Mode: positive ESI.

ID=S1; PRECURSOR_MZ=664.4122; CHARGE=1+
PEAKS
647.3865 / 7 C29H59O15+ loss of NH3
629.3798 / 6
205.1081 / 8 C9H17O5+
187.1333 / 5 C10H19O3+
177.1125 / 17 C8H17O4+
161.0812 / 16 C7H13O4+
143.1070 / 12 C8H15O2+
133.0861 / 58 C6H13O3+
117.0547 / 35 C5H9O3+
99.0806 / 25 C6H11O+
99.0442 / 100 C5H7O2+
89.0599 / 78 C4H9O2+
87.0442 / 17 C4H7O2+
81.0702 / 10 C6H9+
$$$$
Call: Likely formula C29H58O15 ([M+NH4]+, ion C29H62NO15+). Estimated probability 0.96. Retention 5.8 min.

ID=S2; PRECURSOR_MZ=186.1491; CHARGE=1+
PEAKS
186.1491 / 100 C10H20NO2+ (precursor)
154.1229 / 33 C9H16NO+ loss of CH4O
137.0963 / 98 C9H13O+ loss of CH7NO
136.1123 / 9 C9H14N+ loss of CH6O2
134.0965 / 16 C9H12N+ loss of CH8O2
128.1438 / 5 C8H18N+ loss of C2H2O2
119.0857 / 54 C9H11+ loss of CH9NO2
112.1123 / 7 C7H14N+ loss of C3H6O2
109.1014 / 81 C8H13+ loss of C2H7NO2
100.0757 / 5 C5H10NO+ loss of C5H10O
95.0856 / 77 C7H11+ loss of C3H9NO2
93.0700 / 26 C7H9+ loss of C3H11NO2
91.0544 / 27 C7H7+ loss of C3H13NO2
81.0701 / 6 C6H9+
$$$$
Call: Ion formula C10H20NO2+; adduct and structure open. Estimated probability 1.00. Retention 5.8 min.

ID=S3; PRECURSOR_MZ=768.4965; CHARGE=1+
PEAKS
751.4675 / 3
447.3439 / 4
231.1592 / 4
187.1333 / 8 C10H19O3+
177.1123 / 16 C8H17O4+
151.0972 / 3
143.1067 / 10 C8H15O2+
133.0861 / 81 C6H13O3+
131.0706 / 4 C6H11O3+
113.0961 / 4 C7H13O+
99.0805 / 18 C6H11O+
89.0599 / 100 C4H9O2+
87.0442 / 23 C4H7O2+
81.0701 / 9 C6H9+
$$$$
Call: Likely formula C34H70O17 ([M+NH4]+, ion C34H74NO17+). Class: Organooxygen compounds. Estimated probability 0.92. Retention 5.8 min.
Ranked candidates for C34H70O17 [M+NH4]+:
  CCC(CO)(COCCOCCOCCOCCOCCOCCOCCO)COCCOCCOCCOCCOCCOCCOCCO (in silico): 0.07
  CCC(COCCOCCOCCOCCO)(COCCOCCOCCOCCOCCO)COCCOCCOCCOCCOCCO (in silico): 0.04
  something else: 0.89

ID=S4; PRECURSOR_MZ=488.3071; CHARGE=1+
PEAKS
471.2811 / 13 C21H43O11+ loss of NH3
447.3475 / 6
231.1592 / 8 C12H23O4+
195.1230 / 5 C8H19O5+
187.1330 / 16 C10H19O3+
177.1126 / 10 C8H17O4+
151.0964 / 5 C6H15O4+
143.1069 / 31 C8H15O2+
133.0861 / 70 C6H13O3+
117.0548 / 100 C5H9O3+
99.0806 / 32 C6H11O+
89.0599 / 77 C4H9O2+
87.0443 / 16 C4H7O2+
81.0702 / 22 C6H9+
$$$$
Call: Likely formula C21H42O11 ([M+NH4]+, ion C21H46NO11+). Estimated probability 0.97. Retention 5.8 min.

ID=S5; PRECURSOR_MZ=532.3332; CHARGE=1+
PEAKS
515.3068 / 13 C23H47O12+ loss of NH3
283.1752 / 4 C12H27O7+
239.1489 / 6 C10H23O6+
187.1331 / 5 C10H19O3+
179.0915 / 3
177.1124 / 11 C8H17O4+
161.0811 / 9 C7H13O4+
143.1068 / 8 C8H15O2+
133.0860 / 48 C6H13O3+
117.0547 / 100 C5H9O3+
99.0805 / 31 C6H11O+
89.0598 / 63 C4H9O2+
87.0442 / 10 C4H7O2+
81.0701 / 9 C6H9+
$$$$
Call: Likely formula C23H46O12 ([M+NH4]+, ion C23H50NO12+). Estimated probability 0.99. Retention 5.9 min.

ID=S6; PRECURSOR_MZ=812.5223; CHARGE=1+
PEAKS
447.3471 / 4
231.1596 / 2
221.1389 / 2
187.1335 / 6 C10H19O3+
177.1124 / 18 C8H17O4+
175.0972 / 2
143.1067 / 8 C8H15O2+
133.0861 / 70 C6H13O3+
131.0702 / 8 C6H11O3+
107.0699 / 2
99.0806 / 17 C6H11O+
89.0599 / 100 C4H9O2+
87.0443 / 27 C4H7O2+
81.0702 / 8 C6H9+
$$$$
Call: Likely formula C36H74O18 ([M+NH4]+, ion C36H78NO18+). Class: Organooxygen compounds. Estimated probability 0.91. Retention 5.9 min.
Ranked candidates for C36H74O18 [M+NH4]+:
  CCC(COCCOCCOCCOCCOCCO)(COCCOCCOCCOCCOCCO)COCCOCCOCCOCCOCCO: 0.30
  CCC(COCCOCCOCCOCCO)(COCCOCCOCCOCCO)COCCOCCOCCOCCOCCOCCOCCO (in silico): 0.05
  CCC(CO)(COCCOCCOCCOCCOCCOCCOCCO)COCCOCCOCCOCCOCCOCCOCCOCCO (in silico): 0.04
  something else: 0.61

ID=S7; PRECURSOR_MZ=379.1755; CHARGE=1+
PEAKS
379.1758 / 100 C20H27O7+ (precursor)
361.1653 / 56 C20H25O6+ loss of H2O
343.1546 / 44 C20H23O5+ loss of 2 H2O
333.1703 / 31 C19H25O5+ loss of CH2O2
315.1594 / 37 C19H23O4+ loss of CH2O2 + H2O
301.1437 / 38 C18H21O4+ loss of C2H6O3
297.1488 / 33 C19H21O3+ loss of CH6O4
273.1488 / 26 C17H21O3+
269.1541 / 38 C18H21O2+
255.1380 / 30 C17H19O2+
185.1326 / 26 C14H17+
171.1171 / 26 C13H15+
157.1016 / 31 C12H13+
129.0183 / 46 C5H5O4+
$$$$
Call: Ion formula C20H27O7+; adduct and structure open. Estimated probability 1.00. Retention 5.9 min.

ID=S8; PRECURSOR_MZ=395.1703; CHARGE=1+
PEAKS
395.1687 / 100 C20H27O8+ (precursor)
377.1602 / 56 C20H25O7+ loss of H2O
363.1481 / 29
359.1490 / 46 C20H23O6+ loss of 2 H2O
331.1545 / 49 C19H23O5+ loss of CH2O2 + H2O
317.1385 / 41 C18H21O5+ loss of C2H6O3
313.1437 / 36 C19H21O4+ loss of CH6O4
299.1278 / 29 C18H19O4+ loss of C2H8O4
285.1487 / 38 C18H21O3+
271.1331 / 37 C17H19O3+
229.1222 / 27 C15H17O2+
211.1121 / 27 C15H15O+
173.0963 / 31 C12H13O+
171.1170 / 30 C13H15+
$$$$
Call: Ion formula C20H27O8+; adduct and structure open. Estimated probability 0.99. Retention 5.9 min.

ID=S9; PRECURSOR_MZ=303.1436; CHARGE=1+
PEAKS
285.1314 / 3
257.1363 / 5
213.0757 / 5 C10H13O5+ loss of C4H10O2
203.0914 / 3
185.0811 / 35 C9H13O4+
183.0655 / 16 C9H11O4+
157.0134 / 49 C6H5O5+
147.0291 / 6 C5H7O5+
139.0027 / 23
129.0184 / 100 C5H5O4+
111.0078 / 4
$$$$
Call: Ion formula C14H23O7+; adduct and structure open. Class: Carboxylic acids and derivatives. Estimated probability 1.00. Retention 6.0 min.

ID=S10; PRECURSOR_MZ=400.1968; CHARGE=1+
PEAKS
383.1723 / 39
365.1596 / 100 C19H25O7+ loss of H2O + NH3
351.1444 / 37 C18H23O7+ loss of CH7NO
347.1490 / 61 C19H23O6+ loss of 2 H2O + NH3
337.1643 / 33 C18H25O6+ loss of CH5NO2
333.1332 / 36 C18H21O6+ loss of CH9NO2
319.1538 / 54 C18H23O5+ loss of CH7NO3
305.1382 / 43 C17H21O5+ loss of C2H9NO3
301.1429 / 38 C18H21O4+ loss of CH9NO4
287.1277 / 37 C17H19O4+
259.1332 / 33 C16H19O3+
133.0860 / 53 C6H13O3+
103.0391 / 40 C4H7O3+
89.0598 / 79 C4H9O2+
$$$$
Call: Likely formula C19H26O8 ([M+NH4]+, ion C19H30NO8+). Estimated probability 0.91. Retention 6.0 min.

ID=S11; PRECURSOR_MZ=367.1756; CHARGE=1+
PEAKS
367.1746 / 100 C19H27O7+ (precursor)
349.1664 / 51
331.1542 / 58 C19H23O5+ loss of 2 H2O
303.1593 / 49 C18H23O4+ loss of CH2O2 + H2O
289.1429 / 37 C17H21O4+ loss of C2H6O3
285.1487 / 34 C18H21O3+ loss of CH6O4
271.1332 / 34 C17H19O3+ loss of C2H8O4
257.1534 / 29 C17H21O2+
243.1381 / 40 C16H19O2+
229.1232 / 41 C15H17O2+
215.1070 / 35 C14H15O2+
173.0964 / 32 C12H13O+
159.1169 / 30 C12H15+
145.1013 / 30 C11H13+
$$$$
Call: Likely formula C19H26O7 ([M+H]+, ion C19H27O7+). Estimated probability 0.94. Retention 6.0 min.

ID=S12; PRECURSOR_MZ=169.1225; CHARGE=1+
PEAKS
151.1119 / 10 C10H15O+ loss of H2O
133.1013 / 43 C10H13+ loss of 2 H2O
123.1169 / 7 C9H15+ loss of CH2O2
111.0805 / 17 C7H11O+ loss of C3H6O
109.1013 / 5 C8H13+ loss of C2H4O2
109.0649 / 3
107.0856 / 11 C8H11+ loss of C2H6O2
105.0700 / 16 C8H9+ loss of C2H8O2
95.0492 / 2
93.0700 / 100 C7H9+ loss of C3H8O2
91.0543 / 11 C7H7+ loss of C3H10O2
81.0701 / 8 C6H9+ loss of C4H8O2
$$$$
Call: Likely formula C10H16O2 ([M+H]+, ion C10H17O2+). Estimated probability 0.71. Retention 6.0 min.

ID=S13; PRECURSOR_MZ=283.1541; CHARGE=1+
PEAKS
265.1437 / 100 C15H21O4+ loss of H2O
251.1272 / 46 C14H19O4+ loss of CH4O
247.1329 / 52 C15H19O3+ loss of 2 H2O
223.1312 / 51
219.1383 / 49 C14H19O2+ loss of CH2O2 + H2O
205.1227 / 72 C13H17O2+ loss of C2H6O3
205.0864 / 40 C12H13O3+ loss of C3H10O2
183.1020 / 41 C10H15O3+
177.0914 / 41 C11H13O2+
163.0756 / 38 C10H11O2+
159.1170 / 39 C12H15+
133.1014 / 40 C10H13+
119.0857 / 51 C9H11+
99.0443 / 38 C5H7O2+
$$$$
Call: Ion formula C15H23O5+; adduct and structure open. Estimated probability 1.00. Retention 6.0 min.

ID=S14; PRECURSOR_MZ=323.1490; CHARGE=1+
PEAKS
323.1485 / 100 C17H23O6+ (precursor)
305.1750 / 23
305.1385 / 45 C17H21O5+ loss of H2O
277.1434 / 26 C16H21O4+ loss of CH2O2
265.1432 / 27 C15H21O4+ loss of C2H2O2
259.1326 / 24 C16H19O3+ loss of CH2O2 + H2O
245.1168 / 26 C15H17O3+ loss of C2H6O3
217.1226 / 27 C14H17O2+
199.1121 / 24 C14H15O+
171.1169 / 27 C13H15+
157.1013 / 22 C12H13+
145.1014 / 21 C11H13+
109.0651 / 27 C7H9O+
107.0857 / 21 C8H11+
$$$$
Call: Ion formula C17H23O6+; adduct and structure open. Estimated probability 0.99. Retention 6.0 min.

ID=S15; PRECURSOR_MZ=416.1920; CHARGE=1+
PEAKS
381.1927 / 49
381.1537 / 100 C19H25O8+ loss of H2O + NH3
367.1389 / 62 C18H23O8+ loss of CH7NO
363.1768 / 42
363.1432 / 64 C19H23O7+ loss of 2 H2O + NH3
353.1595 / 54 C18H25O7+ loss of CH5NO2
349.1281 / 62 C18H21O7+ loss of CH9NO2
339.1449 / 49 C17H23O7+ loss of C2H7NO2
335.1489 / 72 C18H23O6+ loss of CH7NO3
321.1335 / 64 C17H21O6+ loss of C2H9NO3
317.1386 / 51 C18H21O5+ loss of CH9NO4
303.1224 / 50 C17H19O5+
289.1431 / 41 C17H21O4+
275.1277 / 41 C16H19O4+
$$$$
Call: Likely formula C19H26O9 ([M+NH4]+, ion C19H30NO9+). Estimated probability 0.92. Retention 6.0 min.

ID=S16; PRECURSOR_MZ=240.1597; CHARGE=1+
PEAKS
240.1578 / 32 C13H22NO3+ (precursor)
223.1330 / 3
208.1335 / 100 C12H18NO2+ loss of CH4O
191.1068 / 20 C12H15O2+ loss of CH7NO
190.1226 / 3
184.0968 / 5 C9H14NO3+ loss of C4H8
176.1071 / 35 C11H14NO+ loss of C2H8O2
165.1276 / 18 C11H17O+ loss of C2H5NO2
161.0839 / 3
159.0803 / 3
136.0758 / 10 C8H10NO+
133.1014 / 6 C10H13+
113.0962 / 4
110.0603 / 6 C6H8NO+
$$$$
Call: Ion formula C13H22NO3+; adduct and structure open. Estimated probability 1.00. Retention 6.1 min.

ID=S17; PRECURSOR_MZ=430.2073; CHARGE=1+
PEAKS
413.1882 / 33
395.1731 / 81
381.1620 / 98
377.1598 / 53 C20H25O7+ loss of 2 H2O + NH3
363.1446 / 40 C19H23O7+ loss of CH9NO2
349.1721 / 35
349.1257 / 34
335.1492 / 46 C18H23O6+ loss of C2H9NO3
331.1549 / 29 C19H23O5+ loss of CH9NO4
317.1389 / 35 C18H21O5+
303.1221 / 28 C17H19O5+
196.0974 / 33 C10H14NO3+
168.0658 / 100 C8H10NO3+
164.0707 / 38 C9H10NO2+
$$$$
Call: Ion formula C20H32NO9+; adduct and structure open. Estimated probability 1.00. Retention 6.1 min.

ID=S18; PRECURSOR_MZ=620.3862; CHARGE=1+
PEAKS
603.3594 / 7 C27H55O14+ loss of NH3
267.1439 / 3
239.1493 / 3
187.1331 / 5 C10H19O3+
177.1124 / 8 C8H17O4+
161.0812 / 10 C7H13O4+
143.1068 / 7 C8H15O2+
133.0861 / 39 C6H13O3+
131.0706 / 3
117.0548 / 100 C5H9O3+
99.0806 / 23 C6H11O+
89.0599 / 51 C4H9O2+
87.0443 / 8 C4H7O2+
81.0702 / 6 C6H9+
$$$$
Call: Likely formula C27H54O14 ([M+NH4]+, ion C27H58NO14+). Estimated probability 0.99. Retention 6.1 min.

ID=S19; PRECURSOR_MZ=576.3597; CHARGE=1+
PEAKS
559.3334 / 9 C25H51O13+ loss of NH3
231.1591 / 6 C12H23O4+
187.1330 / 18 C10H19O3+
177.1123 / 15 C8H17O4+
171.1019 / 6 C9H15O3+
143.1069 / 31 C8H15O2+
133.0861 / 89 C6H13O3+
131.0702 / 5 C6H11O3+
117.0548 / 97 C5H9O3+
113.0961 / 6 C7H13O+
99.0806 / 33 C6H11O+
89.0599 / 100 C4H9O2+
87.0443 / 22 C4H7O2+
81.0702 / 22 C6H9+
$$$$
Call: Likely formula C25H50O13 ([M+NH4]+, ion C25H54NO13+). Estimated probability 1.00. Retention 6.1 min.

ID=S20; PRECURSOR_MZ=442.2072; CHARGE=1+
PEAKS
425.1826 / 23 C21H29O9+ loss of NH3
407.1695 / 57 C21H27O8+ loss of H2O + NH3
393.1561 / 27 C20H25O8+ loss of CH7NO
389.1570 / 34
379.1771 / 23
361.1653 / 34 C20H25O6+ loss of CH7NO3
347.1491 / 26 C19H23O6+ loss of C2H9NO3
343.1539 / 25 C20H23O5+ loss of CH9NO4
329.1385 / 22 C19H21O5+
301.1430 / 21 C18H21O4+
133.0861 / 57 C6H13O3+
99.0443 / 30 C5H7O2+
89.0598 / 100 C4H9O2+
87.0442 / 24 C4H7O2+
$$$$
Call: Likely formula C21H28O9 ([M+NH4]+, ion C21H32NO9+). Estimated probability 0.93. Retention 6.1 min.

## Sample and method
Organism listed for the study: Coral reef
Material: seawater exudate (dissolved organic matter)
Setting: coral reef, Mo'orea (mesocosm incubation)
Project: IIN - Coral Reef Metabolites Moorea
